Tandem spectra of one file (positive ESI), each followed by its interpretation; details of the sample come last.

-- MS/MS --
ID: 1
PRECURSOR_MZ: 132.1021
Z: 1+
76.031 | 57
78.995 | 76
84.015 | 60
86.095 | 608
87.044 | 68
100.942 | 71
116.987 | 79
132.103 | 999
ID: C6H14NO2+; most likely C6H13NO2 as [M+H]+. No structure assigned. Confidence 0.95. RT 446 s.
Peaks: 132.103 C6H14NO2+ (precursor) | 87.044 C4H7O2+ (C2H7N lost) | 86.095 C5H12N+ (CH2O2 lost)

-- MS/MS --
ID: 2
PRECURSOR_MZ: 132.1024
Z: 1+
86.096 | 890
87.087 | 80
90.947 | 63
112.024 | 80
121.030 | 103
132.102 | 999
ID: C6H14NO2+; most likely C6H13NO2 as [M+H]+. No structure assigned. Confidence 0.95. RT 449 s.
Chance of each structure for C6H13NO2 [M+H]+: Isoleucine, CCC(C)C(N)C(=O)O: 26% | Leucine, CC(C)CC(N)C(=O)O: 5% | not listed: 69%
Peaks: 132.102 C6H14NO2+ (precursor) | 86.096 C5H12N+ (CH2O2 lost)

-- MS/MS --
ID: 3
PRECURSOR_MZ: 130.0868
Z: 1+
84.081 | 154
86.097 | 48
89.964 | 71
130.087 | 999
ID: C6H12NO2+; most likely C6H11NO2 as [M+H]+. No structure assigned. Confidence 0.97. RT 343 s.
Chance of each structure for C6H11NO2 [M+H]+: Pipecolic acid, O=C(O)C1CCCCN1: 17% | cycloleucine, NC1(C(=O)O)CCCC1: 4% | not listed: 79%
Peaks: 130.087 C6H12NO2+ (precursor) | 86.097 C5H12N+ (CO2 lost) | 84.081 C5H10N+ (CH2O2 lost)

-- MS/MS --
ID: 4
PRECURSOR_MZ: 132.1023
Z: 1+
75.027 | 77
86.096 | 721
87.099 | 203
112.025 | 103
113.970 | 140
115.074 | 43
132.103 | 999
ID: C6H14NO2+; most likely C6H13NO2 as [M+H]+. No structure assigned. Class: Carboxylic acids and derivatives. Confidence 0.97. RT 440 s.
Chance of each structure for C6H13NO2 [M+H]+: Leucine, CC(C)CC(N)C(=O)O: 44% | Isoleucine, CCC(C)C(N)C(=O)O: 9% | not listed: 47%
Peaks: 132.103 C6H14NO2+ (precursor) | 115.074 C6H11O2+ (NH3 lost) | 86.096 C5H12N+ (CH2O2 lost)

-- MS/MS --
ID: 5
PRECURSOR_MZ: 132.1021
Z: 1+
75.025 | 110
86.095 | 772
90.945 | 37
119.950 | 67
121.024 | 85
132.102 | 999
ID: C6H14NO2+; most likely C6H13NO2 as [M+H]+. No structure assigned. Confidence 0.94. RT 457 s.
Chance of each structure for C6H13NO2 [M+H]+: Isoleucine, CCC(C)C(N)C(=O)O: 26% | Leucine, CC(C)CC(N)C(=O)O: 5% | not listed: 69%
Peaks: 132.102 C6H14NO2+ (precursor) | 86.095 C5H12N+ (CH2O2 lost)

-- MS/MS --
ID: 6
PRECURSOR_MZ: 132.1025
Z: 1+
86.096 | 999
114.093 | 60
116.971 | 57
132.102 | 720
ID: C6H14NO2+; most likely C6H13NO2 as [M+H]+. No structure assigned. Confidence 0.90. RT 442 s.
Chance of each structure for C6H13NO2 [M+H]+: Leucine, CC(C)CC(N)C(=O)O: 26% | Isoleucine, CCC(C)C(N)C(=O)O: 5% | not listed: 69%
Peaks: 132.102 C6H14NO2+ (precursor) | 86.096 C5H12N+ (CH2O2 lost)

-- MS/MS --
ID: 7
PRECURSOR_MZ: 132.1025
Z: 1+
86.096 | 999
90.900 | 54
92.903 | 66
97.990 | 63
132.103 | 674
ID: C6H14NO2+; most likely C6H13NO2 as [M+H]+. No structure assigned. Confidence 0.96. RT 462 s.
Chance of each structure for C6H13NO2 [M+H]+: Isoleucine, CCC(C)C(N)C(=O)O: 26% | Leucine, CC(C)CC(N)C(=O)O: 5% | not listed: 69%
Peaks: 132.103 C6H14NO2+ (precursor) | 86.096 C5H12N+ (CH2O2 lost)

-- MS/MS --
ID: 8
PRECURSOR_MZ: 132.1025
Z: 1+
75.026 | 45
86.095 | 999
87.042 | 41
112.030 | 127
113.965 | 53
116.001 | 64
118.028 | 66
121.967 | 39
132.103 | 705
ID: C6H14NO2+; most likely C6H13NO2 as [M+H]+. No structure assigned. Confidence 0.99. RT 454 s.
Chance of each structure for C6H13NO2 [M+H]+: Isoleucine, CCC(C)C(N)C(=O)O: 12% | butylaminomethyl formate, CCCCNCOC=O: 4% | Leucine, CC(C)CC(N)C(=O)O: 3% | not listed: 81%
Peaks: 132.103 C6H14NO2+ (precursor) | 86.095 C5H12N+ (CH2O2 lost)

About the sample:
MS platform: maXis
Method: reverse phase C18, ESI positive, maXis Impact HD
Run type: blank
Data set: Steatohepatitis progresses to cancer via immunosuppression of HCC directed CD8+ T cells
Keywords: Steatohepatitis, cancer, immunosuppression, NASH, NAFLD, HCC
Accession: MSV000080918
